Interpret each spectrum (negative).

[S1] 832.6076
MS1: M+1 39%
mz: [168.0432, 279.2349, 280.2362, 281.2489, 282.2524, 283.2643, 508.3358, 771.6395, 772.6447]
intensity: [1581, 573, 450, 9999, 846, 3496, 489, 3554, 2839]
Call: Lipid PC 36:1 (C44H86NO8P, [M+HCOO]-); chains and positions are not fixed. (p = 0.98). RT = 5.5 min CE 30.
Peaks: 168.0432 C4H11NO4P- | 279.2349 C18H31O2- | 281.2489 C18H33O2- | 283.2643 C18H35O2-

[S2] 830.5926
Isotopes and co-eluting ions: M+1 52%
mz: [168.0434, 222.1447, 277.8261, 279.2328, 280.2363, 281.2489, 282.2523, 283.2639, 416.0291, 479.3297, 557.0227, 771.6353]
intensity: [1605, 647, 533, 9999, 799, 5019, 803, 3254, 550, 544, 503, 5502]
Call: Ion C45H85NO10P-, likely [M+HCOO]- of C44H84NO8P; structure open. (p = 0.97). RT = 5.5 min CE 30.
Peaks: 168.0434 C4H11NO4P- | 279.2328 C18H31O2- | 281.2489 C18H33O2- | 283.2639 C18H35O2- | 479.3297 C28H48O4P-

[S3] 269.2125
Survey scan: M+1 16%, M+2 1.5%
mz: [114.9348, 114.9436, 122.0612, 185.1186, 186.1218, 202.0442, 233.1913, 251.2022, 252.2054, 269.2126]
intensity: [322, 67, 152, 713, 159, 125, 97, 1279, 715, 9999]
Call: Composition C16H29O3-; not identified further. (p = 0.92). RT = 5.5 min CE 30.
Peaks: 185.1186 C10H17O3- (C6H12 lost) | 233.1913 C16H25O- (2 H2O lost) | 251.2022 C16H27O2- (H2O lost) | 269.2126 C16H29O3- precursor

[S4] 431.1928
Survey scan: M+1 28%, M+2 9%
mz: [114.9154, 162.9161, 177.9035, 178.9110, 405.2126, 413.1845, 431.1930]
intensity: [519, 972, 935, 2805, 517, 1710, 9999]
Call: Not annotated. RT = 5.5 min CE 30.

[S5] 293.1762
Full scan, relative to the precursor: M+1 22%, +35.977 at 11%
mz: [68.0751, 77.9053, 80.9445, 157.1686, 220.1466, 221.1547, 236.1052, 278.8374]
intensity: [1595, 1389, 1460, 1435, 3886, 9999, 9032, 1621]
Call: Ion C17H25O4-, likely [M-H]- of C17H26O4; structure open. (p = 0.96). RT = 5.4 min CE 30.
Ranked candidates for C17H26O4 [M-H]-: CC(C)(C)C1=CC(O)(CCC(=O)O)C=C(C(C)(C)C)C1=O: 0.14 | not listed: 0.86
Peaks: 220.1466 C14H20O2-• | 221.1547 C14H21O2- (C3H4O2 lost) | 236.1052 C13H16O4-•

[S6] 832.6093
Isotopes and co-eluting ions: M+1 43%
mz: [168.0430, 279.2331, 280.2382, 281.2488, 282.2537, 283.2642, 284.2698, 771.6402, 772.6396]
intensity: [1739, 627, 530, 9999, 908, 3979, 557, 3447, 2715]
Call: Lipid PC 36:1 (C44H86NO8P, [M+HCOO]-); chains and positions are not fixed. (p = 0.98). RT = 5.5 min CE 30.
Peaks: 168.0430 C4H11NO4P- | 279.2331 C18H31O2- | 281.2488 C18H33O2- | 283.2642 C18H35O2-

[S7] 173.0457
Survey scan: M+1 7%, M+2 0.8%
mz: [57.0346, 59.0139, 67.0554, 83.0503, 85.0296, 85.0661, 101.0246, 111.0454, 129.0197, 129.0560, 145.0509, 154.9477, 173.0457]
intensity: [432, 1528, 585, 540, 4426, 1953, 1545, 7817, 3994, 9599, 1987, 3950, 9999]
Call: Composition C7H9O5-; not identified further. (p = 1.00). RT = 5.5 min CE 30.
Peaks: 57.0346 C3H5O- | 59.0139 C2H3O2- | 67.0554 C5H7- | 83.0503 C5H7O- (C2H2O4 lost) | 85.0296 C4H5O2- (C3H4O3 lost) | 85.0661 C5H9O- (C2O4 lost) | 101.0246 C4H5O3- (C3H4O2 lost) | 111.0454 C6H7O2- (CH2O3 lost) | 129.0197 C5H5O4- (C2H4O lost) | 129.0560 C6H9O3- (CO2 lost) | 145.0509 C6H9O4- (CO lost) | 173.0457 C7H9O5- precursor

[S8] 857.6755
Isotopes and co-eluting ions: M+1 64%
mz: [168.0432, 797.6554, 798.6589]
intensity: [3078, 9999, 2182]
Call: Fragments are those of a sphingomyelin. Mass fits SM 42:2;O2, C47H93N2O6P, as [M+HCOO]-. RT = 5.5 min CE 30.
Peaks: 168.0432 C4H11NO4P- | 797.6554 C46H90N2O6P- (C2H4O2 lost)

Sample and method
Source: Chryseobacterium timonianum
Mass spectrometer: Thermo Orbitrap Exploris 120
Study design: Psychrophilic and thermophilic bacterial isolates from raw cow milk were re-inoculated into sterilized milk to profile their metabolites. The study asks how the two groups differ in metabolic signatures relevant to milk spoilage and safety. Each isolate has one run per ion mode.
Strain: isolate G5
Treatment: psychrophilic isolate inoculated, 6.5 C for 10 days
Material: sterilized milk culture
Group: psychrophile
Method: negative ion mode
Dataset: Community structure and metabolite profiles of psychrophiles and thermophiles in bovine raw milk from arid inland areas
